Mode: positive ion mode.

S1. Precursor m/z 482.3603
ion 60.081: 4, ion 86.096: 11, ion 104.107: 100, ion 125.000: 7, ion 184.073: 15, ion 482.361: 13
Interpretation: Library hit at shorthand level: LPC O-16:0 | C24H52NO6P | [M+H]+. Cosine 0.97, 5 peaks. Eluted at 6.4 min.
Assigned peaks: m/z 482.361 C24H53NO6P+ precursor; m/z 184.073 C5H15NO4P+; m/z 125.000 C2H6O4P+; m/z 104.107 C5H14NO+; m/z 86.096 C5H12N+; m/z 60.081 C3H10N+

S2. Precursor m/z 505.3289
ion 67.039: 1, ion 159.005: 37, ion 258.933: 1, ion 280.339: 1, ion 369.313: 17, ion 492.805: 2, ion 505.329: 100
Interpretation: Unknown. Eluted at 6.5 min.

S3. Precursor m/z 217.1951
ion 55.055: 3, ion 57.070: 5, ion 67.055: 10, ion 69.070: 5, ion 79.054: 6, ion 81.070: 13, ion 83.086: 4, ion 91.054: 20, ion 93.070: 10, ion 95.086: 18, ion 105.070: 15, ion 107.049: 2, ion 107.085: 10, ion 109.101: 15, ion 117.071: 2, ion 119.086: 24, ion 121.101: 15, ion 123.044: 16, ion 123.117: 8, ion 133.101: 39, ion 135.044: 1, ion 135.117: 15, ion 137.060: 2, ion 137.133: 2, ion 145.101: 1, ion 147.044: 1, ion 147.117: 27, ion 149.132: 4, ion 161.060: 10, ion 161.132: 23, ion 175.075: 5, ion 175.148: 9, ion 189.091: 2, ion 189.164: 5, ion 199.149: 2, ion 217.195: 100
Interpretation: The ion is C16H25+. Estimated probability 1.00. Eluted at 6.5 min.
Assigned peaks: m/z 217.195 C16H25+ precursor; m/z 189.164 C14H21+ (C2H4 lost); m/z 175.148 C13H19+ (C3H6 lost); m/z 161.132 C12H17+ (C4H8 lost); m/z 149.132 C11H17+ (C5H8 lost); m/z 147.117 C11H15+ (C5H10 lost); m/z 137.133 C10H17+ (C6H8 lost); m/z 135.117 C10H15+ (C6H10 lost); m/z 133.101 C10H13+ (C6H12 lost); m/z 123.117 C9H15+ (C7H10 lost); m/z 121.101 C9H13+ (C7H12 lost); m/z 119.086 C9H11+ (C7H14 lost); m/z 117.071 C9H9+; m/z 109.101 C8H13+; m/z 107.085 C8H11+; m/z 105.070 C8H9+; m/z 95.086 C7H11+; m/z 93.070 C7H9+; m/z 91.054 C7H7+; m/z 83.086 C6H11+; m/z 81.070 C6H9+; m/z 79.054 C6H7+; m/z 69.070 C5H9+; m/z 67.055 C5H7+; m/z 57.070 C4H9+; m/z 55.055 C4H7+

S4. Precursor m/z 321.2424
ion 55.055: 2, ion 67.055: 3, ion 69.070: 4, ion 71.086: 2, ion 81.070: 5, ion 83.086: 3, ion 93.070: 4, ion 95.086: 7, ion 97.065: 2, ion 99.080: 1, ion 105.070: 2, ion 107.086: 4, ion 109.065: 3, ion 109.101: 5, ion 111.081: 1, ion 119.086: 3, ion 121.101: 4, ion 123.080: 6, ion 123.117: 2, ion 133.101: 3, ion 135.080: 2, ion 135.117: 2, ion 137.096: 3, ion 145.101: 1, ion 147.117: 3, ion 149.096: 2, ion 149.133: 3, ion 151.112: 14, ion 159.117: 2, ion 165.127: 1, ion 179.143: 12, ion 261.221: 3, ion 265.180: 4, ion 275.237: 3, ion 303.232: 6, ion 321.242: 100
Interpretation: The ion is C20H33O3+. Estimated probability 1.00. Eluted at 6.5 min.
Assigned peaks: m/z 321.242 C20H33O3+ precursor; m/z 303.232 C20H31O2+ (H2O lost); m/z 275.237 C19H31O+ (CH2O2 lost); m/z 265.180 C16H25O3+ (C4H8 lost); m/z 261.221 C18H29O+ (C2H4O2 lost); m/z 179.143 C12H19O+; m/z 165.127 C11H17O+; m/z 159.117 C12H15+; m/z 151.112 C10H15O+; m/z 149.133 C11H17+; m/z 149.096 C10H13O+; m/z 147.117 C11H15+; m/z 145.101 C11H13+; m/z 137.096 C9H13O+; m/z 135.117 C10H15+; m/z 135.080 C9H11O+; m/z 133.101 C10H13+; m/z 123.117 C9H15+; m/z 123.080 C8H11O+; m/z 121.101 C9H13+; m/z 119.086 C9H11+; m/z 111.081 C7H11O+; m/z 109.101 C8H13+; m/z 109.065 C7H9O+; m/z 107.086 C8H11+; m/z 105.070 C8H9+; m/z 99.080 C6H11O+; m/z 97.065 C6H9O+; m/z 95.086 C7H11+; m/z 93.070 C7H9+; m/z 83.086 C6H11+; m/z 81.070 C6H9+; m/z 71.086 C5H11+; m/z 69.070 C5H9+; m/z 67.055 C5H7+; m/z 55.055 C4H7+

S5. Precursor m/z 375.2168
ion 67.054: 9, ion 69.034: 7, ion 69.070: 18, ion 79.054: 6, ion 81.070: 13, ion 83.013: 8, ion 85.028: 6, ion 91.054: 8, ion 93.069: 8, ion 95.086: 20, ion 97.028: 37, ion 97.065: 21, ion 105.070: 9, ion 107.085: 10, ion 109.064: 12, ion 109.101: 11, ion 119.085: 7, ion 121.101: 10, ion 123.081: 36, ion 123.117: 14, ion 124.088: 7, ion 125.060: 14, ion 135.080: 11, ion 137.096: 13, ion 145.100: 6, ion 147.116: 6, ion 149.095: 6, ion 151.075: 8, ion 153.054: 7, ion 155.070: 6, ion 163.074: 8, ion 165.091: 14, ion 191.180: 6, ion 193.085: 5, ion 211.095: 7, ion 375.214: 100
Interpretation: The ion is C22H31O5+. Estimated probability 0.99. Eluted at 6.5 min.
Assigned peaks: m/z 375.214 C22H31O5+ precursor; m/z 193.085 C11H13O3+; m/z 191.180 C14H23+; m/z 165.091 C10H13O2+; m/z 163.074 C10H11O2+; m/z 155.070 C8H11O3+; m/z 153.054 C8H9O3+; m/z 151.075 C9H11O2+; m/z 149.095 C10H13O+; m/z 147.116 C11H15+; m/z 145.100 C11H13+; m/z 137.096 C9H13O+; m/z 135.080 C9H11O+; m/z 125.060 C7H9O2+; m/z 123.117 C9H15+; m/z 123.081 C8H11O+; m/z 121.101 C9H13+; m/z 119.085 C9H11+; m/z 109.101 C8H13+; m/z 109.064 C7H9O+; m/z 107.085 C8H11+; m/z 105.070 C8H9+; m/z 97.065 C6H9O+; m/z 97.028 C5H5O2+; m/z 95.086 C7H11+; m/z 93.069 C7H9+; m/z 91.054 C7H7+; m/z 85.028 C4H5O2+; m/z 83.013 C4H3O2+; m/z 81.070 C6H9+; m/z 79.054 C6H7+; m/z 69.070 C5H9+; m/z 69.034 C4H5O+; m/z 67.054 C5H7+
Structure candidates for C22H30O5 [M+H]+, most likely first: 9% CCC1C(C)(c2oc(OC)c(C)c(=O)c2C)C2C3(C)C=C(C)C(OO3)C12C; 7% C=C(C(CC)OO)C1C(C)=CC2(C)C1C2(C)c1oc(OC)c(C)c(=O)c1C; 7% CCC1C(C)(c2oc(OC)c(C)c(=O)c2C)C2C3(C)OC3C3(C)OC3C12C; 77% not listed

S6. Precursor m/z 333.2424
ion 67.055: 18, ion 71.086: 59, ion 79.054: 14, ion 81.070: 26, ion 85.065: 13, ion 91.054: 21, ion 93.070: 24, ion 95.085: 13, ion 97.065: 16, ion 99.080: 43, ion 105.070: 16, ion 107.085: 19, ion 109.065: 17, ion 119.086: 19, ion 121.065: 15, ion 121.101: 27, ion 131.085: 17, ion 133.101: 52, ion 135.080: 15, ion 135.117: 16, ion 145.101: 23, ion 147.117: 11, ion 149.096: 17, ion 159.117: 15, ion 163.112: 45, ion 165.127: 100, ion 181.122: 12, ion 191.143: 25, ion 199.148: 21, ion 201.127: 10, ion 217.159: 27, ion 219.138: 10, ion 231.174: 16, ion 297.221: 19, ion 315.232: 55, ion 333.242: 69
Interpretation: The ion is C21H33O3+. Estimated probability 1.00. Eluted at 6.5 min.
Assigned peaks: m/z 333.242 C21H33O3+ precursor; m/z 315.232 C21H31O2+ (H2O lost); m/z 297.221 C21H29O+ (2 H2O lost); m/z 231.174 C16H23O+; m/z 219.138 C14H19O2+; m/z 217.159 C15H21O+; m/z 201.127 C14H17O+; m/z 199.148 C15H19+; m/z 191.143 C13H19O+; m/z 181.122 C11H17O2+; m/z 165.127 C11H17O+; m/z 163.112 C11H15O+; m/z 159.117 C12H15+; m/z 149.096 C10H13O+; m/z 147.117 C11H15+; m/z 145.101 C11H13+; m/z 135.117 C10H15+; m/z 135.080 C9H11O+; m/z 133.101 C10H13+; m/z 131.085 C10H11+; m/z 121.101 C9H13+; m/z 121.065 C8H9O+; m/z 119.086 C9H11+; m/z 109.065 C7H9O+; m/z 107.085 C8H11+; m/z 105.070 C8H9+; m/z 99.080 C6H11O+; m/z 97.065 C6H9O+; m/z 95.085 C7H11+; m/z 93.070 C7H9+; m/z 91.054 C7H7+; m/z 85.065 C5H9O+; m/z 81.070 C6H9+; m/z 79.054 C6H7+; m/z 71.086 C5H11+; m/z 67.055 C5H7+

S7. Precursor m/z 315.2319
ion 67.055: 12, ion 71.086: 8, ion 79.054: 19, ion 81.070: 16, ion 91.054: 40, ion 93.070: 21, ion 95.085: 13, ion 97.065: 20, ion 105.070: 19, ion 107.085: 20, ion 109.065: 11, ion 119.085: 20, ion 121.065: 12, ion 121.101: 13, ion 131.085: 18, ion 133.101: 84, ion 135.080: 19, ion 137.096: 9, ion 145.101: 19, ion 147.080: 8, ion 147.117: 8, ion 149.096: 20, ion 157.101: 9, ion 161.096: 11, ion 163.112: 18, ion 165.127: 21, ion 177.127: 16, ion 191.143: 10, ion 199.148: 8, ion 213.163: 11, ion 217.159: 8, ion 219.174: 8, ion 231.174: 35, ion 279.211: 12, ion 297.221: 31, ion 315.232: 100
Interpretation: The ion is C21H31O2+. Estimated probability 0.99. Co-elutes with S6, which gives this ion as a fragment: possibly formed in the source. Eluted at 6.5 min.
Assigned peaks: m/z 315.232 C21H31O2+ precursor; m/z 297.221 C21H29O+ (H2O lost); m/z 279.211 C21H27+ (2 H2O lost); m/z 231.174 C16H23O+ (C5H8O lost); m/z 219.174 C15H23O+ (C6H8O lost); m/z 217.159 C15H21O+ (C6H10O lost); m/z 213.163 C16H21+; m/z 199.148 C15H19+; m/z 191.143 C13H19O+; m/z 177.127 C12H17O+; m/z 165.127 C11H17O+; m/z 163.112 C11H15O+; m/z 161.096 C11H13O+; m/z 157.101 C12H13+; m/z 149.096 C10H13O+; m/z 147.117 C11H15+; m/z 147.080 C10H11O+; m/z 145.101 C11H13+; m/z 137.096 C9H13O+; m/z 135.080 C9H11O+; m/z 133.101 C10H13+; m/z 131.085 C10H11+; m/z 121.101 C9H13+; m/z 121.065 C8H9O+; m/z 119.085 C9H11+; m/z 109.065 C7H9O+; m/z 107.085 C8H11+; m/z 105.070 C8H9+; m/z 97.065 C6H9O+; m/z 95.085 C7H11+; m/z 93.070 C7H9+; m/z 91.054 C7H7+; m/z 81.070 C6H9+; m/z 79.054 C6H7+; m/z 71.086 C5H11+; m/z 67.055 C5H7+

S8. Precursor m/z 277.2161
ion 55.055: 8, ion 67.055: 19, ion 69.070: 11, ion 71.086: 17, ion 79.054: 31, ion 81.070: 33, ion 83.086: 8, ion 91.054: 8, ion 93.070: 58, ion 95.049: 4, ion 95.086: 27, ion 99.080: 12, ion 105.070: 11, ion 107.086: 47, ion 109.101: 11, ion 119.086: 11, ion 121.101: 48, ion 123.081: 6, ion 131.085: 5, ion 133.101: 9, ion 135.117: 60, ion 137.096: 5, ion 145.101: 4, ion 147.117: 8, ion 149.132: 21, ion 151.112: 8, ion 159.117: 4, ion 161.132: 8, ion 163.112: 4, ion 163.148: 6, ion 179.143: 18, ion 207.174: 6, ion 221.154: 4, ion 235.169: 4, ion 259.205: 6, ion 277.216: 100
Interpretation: The ion is C18H29O2+. Estimated probability 1.00. Eluted at 6.5 min.
Assigned peaks: m/z 277.216 C18H29O2+ precursor; m/z 259.205 C18H27O+ (H2O lost); m/z 235.169 C15H23O2+ (C3H6 lost); m/z 221.154 C14H21O2+ (C4H8 lost); m/z 207.174 C14H23O+ (C4H6O lost); m/z 179.143 C12H19O+ (C6H10O lost); m/z 163.148 C12H19+; m/z 163.112 C11H15O+; m/z 161.132 C12H17+; m/z 159.117 C12H15+; m/z 151.112 C10H15O+; m/z 149.132 C11H17+; m/z 147.117 C11H15+; m/z 145.101 C11H13+; m/z 137.096 C9H13O+; m/z 135.117 C10H15+; m/z 133.101 C10H13+; m/z 131.085 C10H11+; m/z 123.081 C8H11O+; m/z 121.101 C9H13+; m/z 119.086 C9H11+; m/z 109.101 C8H13+; m/z 107.086 C8H11+; m/z 105.070 C8H9+; m/z 99.080 C6H11O+; m/z 95.086 C7H11+; m/z 95.049 C6H7O+; m/z 93.070 C7H9+; m/z 91.054 C7H7+; m/z 83.086 C6H11+; m/z 81.070 C6H9+; m/z 79.054 C6H7+; m/z 71.086 C5H11+; m/z 69.070 C5H9+; m/z 67.055 C5H7+; m/z 55.055 C4H7+

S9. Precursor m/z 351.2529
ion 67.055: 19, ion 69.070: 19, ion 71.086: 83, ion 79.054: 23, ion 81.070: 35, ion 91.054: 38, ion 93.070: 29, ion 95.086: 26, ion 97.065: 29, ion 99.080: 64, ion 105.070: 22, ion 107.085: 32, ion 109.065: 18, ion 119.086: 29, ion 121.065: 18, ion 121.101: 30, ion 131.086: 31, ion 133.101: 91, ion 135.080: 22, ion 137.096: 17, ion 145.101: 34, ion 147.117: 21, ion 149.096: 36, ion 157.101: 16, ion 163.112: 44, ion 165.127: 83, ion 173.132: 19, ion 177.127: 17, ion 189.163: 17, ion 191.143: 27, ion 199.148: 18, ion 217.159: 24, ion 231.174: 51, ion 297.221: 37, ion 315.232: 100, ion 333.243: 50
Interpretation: The ion is C21H35O4+. Estimated probability 1.00. Eluted at 6.5 min.
Assigned peaks: m/z 333.243 C21H33O3+ (H2O lost); m/z 315.232 C21H31O2+ (2 H2O lost); m/z 297.221 C21H29O+ (3 H2O lost); m/z 231.174 C16H23O+; m/z 217.159 C15H21O+; m/z 191.143 C13H19O+; m/z 189.163 C14H21+; m/z 177.127 C12H17O+; m/z 173.132 C13H17+; m/z 165.127 C11H17O+; m/z 163.112 C11H15O+; m/z 157.101 C12H13+; m/z 149.096 C10H13O+; m/z 147.117 C11H15+; m/z 145.101 C11H13+; m/z 137.096 C9H13O+; m/z 135.080 C9H11O+; m/z 133.101 C10H13+; m/z 131.086 C10H11+; m/z 121.101 C9H13+; m/z 121.065 C8H9O+; m/z 119.086 C9H11+; m/z 109.065 C7H9O+; m/z 107.085 C8H11+; m/z 105.070 C8H9+; m/z 99.080 C6H11O+; m/z 97.065 C6H9O+; m/z 95.086 C7H11+; m/z 93.070 C7H9+; m/z 91.054 C7H7+; m/z 81.070 C6H9+; m/z 79.054 C6H7+; m/z 71.086 C5H11+; m/z 69.070 C5H9+; m/z 67.055 C5H7+

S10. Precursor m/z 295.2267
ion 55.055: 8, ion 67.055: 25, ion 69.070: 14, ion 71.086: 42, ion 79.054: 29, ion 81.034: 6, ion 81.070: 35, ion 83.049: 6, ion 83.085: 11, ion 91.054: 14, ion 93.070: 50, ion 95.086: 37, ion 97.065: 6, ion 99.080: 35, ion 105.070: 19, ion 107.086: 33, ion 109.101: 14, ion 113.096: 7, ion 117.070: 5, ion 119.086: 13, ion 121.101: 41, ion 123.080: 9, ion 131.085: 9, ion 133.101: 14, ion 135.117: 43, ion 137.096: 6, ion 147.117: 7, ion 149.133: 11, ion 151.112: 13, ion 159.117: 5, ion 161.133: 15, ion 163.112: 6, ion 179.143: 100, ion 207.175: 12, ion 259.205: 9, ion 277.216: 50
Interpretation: Ion C18H31O3+, likely [M+H]+ of C18H30O3; structure open. Estimated probability 0.91. Eluted at 6.5 min.
Assigned peaks: m/z 277.216 C18H29O2+ (H2O lost); m/z 259.205 C18H27O+ (2 H2O lost); m/z 207.175 C14H23O+ (C4H8O2 lost); m/z 179.143 C12H19O+; m/z 163.112 C11H15O+; m/z 161.133 C12H17+; m/z 159.117 C12H15+; m/z 151.112 C10H15O+; m/z 149.133 C11H17+; m/z 147.117 C11H15+; m/z 137.096 C9H13O+; m/z 135.117 C10H15+; m/z 133.101 C10H13+; m/z 131.085 C10H11+; m/z 123.080 C8H11O+; m/z 121.101 C9H13+; m/z 119.086 C9H11+; m/z 117.070 C9H9+; m/z 113.096 C7H13O+; m/z 109.101 C8H13+; m/z 107.086 C8H11+; m/z 105.070 C8H9+; m/z 99.080 C6H11O+; m/z 97.065 C6H9O+; m/z 95.086 C7H11+; m/z 93.070 C7H9+; m/z 91.054 C7H7+; m/z 83.085 C6H11+; m/z 83.049 C5H7O+; m/z 81.070 C6H9+; m/z 81.034 C5H5O+; m/z 79.054 C6H7+; m/z 71.086 C5H11+; m/z 69.070 C5H9+; m/z 67.055 C5H7+; m/z 55.055 C4H7+

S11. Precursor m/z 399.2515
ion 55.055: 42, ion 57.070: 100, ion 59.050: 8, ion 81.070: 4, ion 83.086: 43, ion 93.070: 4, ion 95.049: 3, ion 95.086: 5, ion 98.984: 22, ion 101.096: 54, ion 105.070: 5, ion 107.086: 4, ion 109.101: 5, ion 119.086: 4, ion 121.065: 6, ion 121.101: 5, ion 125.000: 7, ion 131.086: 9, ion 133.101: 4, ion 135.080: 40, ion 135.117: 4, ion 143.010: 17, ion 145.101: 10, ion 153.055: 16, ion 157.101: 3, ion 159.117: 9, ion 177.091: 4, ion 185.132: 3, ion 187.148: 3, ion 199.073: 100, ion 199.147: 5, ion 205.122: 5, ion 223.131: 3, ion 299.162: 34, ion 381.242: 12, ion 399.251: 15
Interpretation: Tri(butoxyethyl)phosphate, CCCCOCCOP(=O)(OCCOCCCC)OCCOCCCC; C18H39O7P, [M+H]+. No standard was run. Estimated probability 0.93. Eluted at 6.5 min.
Assigned peaks: m/z 399.251 C18H40O7P+ precursor; m/z 299.162 C12H28O6P+ from *OP(=O)(OCCOCCCC)OCCOCCCC; m/z 205.122 C13H17O2+; m/z 199.147 C15H19+; m/z 199.073 C6H16O5P+; m/z 159.117 C12H15+; m/z 153.055 C8H9O3+; m/z 145.101 C11H13+; m/z 143.010 C2H8O5P+; m/z 135.117 C10H15+; m/z 135.080 C9H11O+; m/z 133.101 C10H13+; m/z 131.086 C10H11+; m/z 125.000 C2H6O4P+; m/z 121.101 C9H13+; m/z 121.065 C8H9O+; m/z 119.086 C9H11+; m/z 109.101 C8H13+; m/z 107.086 C8H11+; m/z 105.070 C8H9+; m/z 101.096 C6H13O+ from *CCOCCCC; m/z 98.984 H4O4P+; m/z 95.086 C7H11+; m/z 83.086 C6H11+; m/z 81.070 C6H9+; m/z 59.050 C3H7O+; m/z 57.070 C4H9+ from *CCCC; m/z 55.055 C4H7+
Structure candidates for C18H39O7P [M+H]+, most likely first: 93% Tri(butoxyethyl)phosphate, CCCCOCCOP(=O)(OCCOCCCC)OCCOCCCC; 7% not listed

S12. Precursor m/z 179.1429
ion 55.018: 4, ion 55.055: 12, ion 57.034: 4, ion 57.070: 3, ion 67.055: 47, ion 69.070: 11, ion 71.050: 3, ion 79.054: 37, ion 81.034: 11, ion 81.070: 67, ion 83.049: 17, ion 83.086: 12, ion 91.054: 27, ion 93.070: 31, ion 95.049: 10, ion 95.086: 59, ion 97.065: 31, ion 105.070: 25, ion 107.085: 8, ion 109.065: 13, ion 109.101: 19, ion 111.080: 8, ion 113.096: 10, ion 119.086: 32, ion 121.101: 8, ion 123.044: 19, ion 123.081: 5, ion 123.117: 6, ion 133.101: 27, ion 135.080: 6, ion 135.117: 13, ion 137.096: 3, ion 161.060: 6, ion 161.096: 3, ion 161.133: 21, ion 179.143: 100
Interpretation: The ion is C12H19O+. Estimated probability 1.00. Eluted at 6.5 min.
Assigned peaks: m/z 179.143 C12H19O+ precursor; m/z 161.133 C12H17+ (H2O lost); m/z 137.096 C9H13O+ (C3H6 lost); m/z 135.117 C10H15+ (C2H4O lost); m/z 135.080 C9H11O+ (C3H8 lost); m/z 133.101 C10H13+ (C2H6O lost); m/z 123.117 C9H15+ (C3H4O lost); m/z 123.081 C8H11O+ (C4H8 lost); m/z 121.101 C9H13+ (C3H6O lost); m/z 119.086 C9H11+ (C3H8O lost); m/z 113.096 C7H13O+ (C5H6 lost); m/z 111.080 C7H11O+ (C5H8 lost); m/z 109.101 C8H13+ (C4H6O lost); m/z 109.065 C7H9O+ (C5H10 lost); m/z 107.085 C8H11+ (C4H8O lost); m/z 105.070 C8H9+ (C4H10O lost); m/z 97.065 C6H9O+ (C6H10 lost); m/z 95.086 C7H11+ (C5H8O lost); m/z 95.049 C6H7O+ (C6H12 lost); m/z 93.070 C7H9+ (C5H10O lost); m/z 91.054 C7H7+ (C5H12O lost); m/z 83.086 C6H11+ (C6H8O lost); m/z 83.049 C5H7O+ (C7H12 lost); m/z 81.070 C6H9+ (C6H10O lost); m/z 81.034 C5H5O+ (C7H14 lost); m/z 79.054 C6H7+; m/z 69.070 C5H9+; m/z 67.055 C5H7+; m/z 57.070 C4H9+; m/z 57.034 C3H5O+; m/z 55.055 C4H7+; m/z 55.018 C3H3O+

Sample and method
Source given for the study: environmental samples
Instrument: Q Exactive
Preparation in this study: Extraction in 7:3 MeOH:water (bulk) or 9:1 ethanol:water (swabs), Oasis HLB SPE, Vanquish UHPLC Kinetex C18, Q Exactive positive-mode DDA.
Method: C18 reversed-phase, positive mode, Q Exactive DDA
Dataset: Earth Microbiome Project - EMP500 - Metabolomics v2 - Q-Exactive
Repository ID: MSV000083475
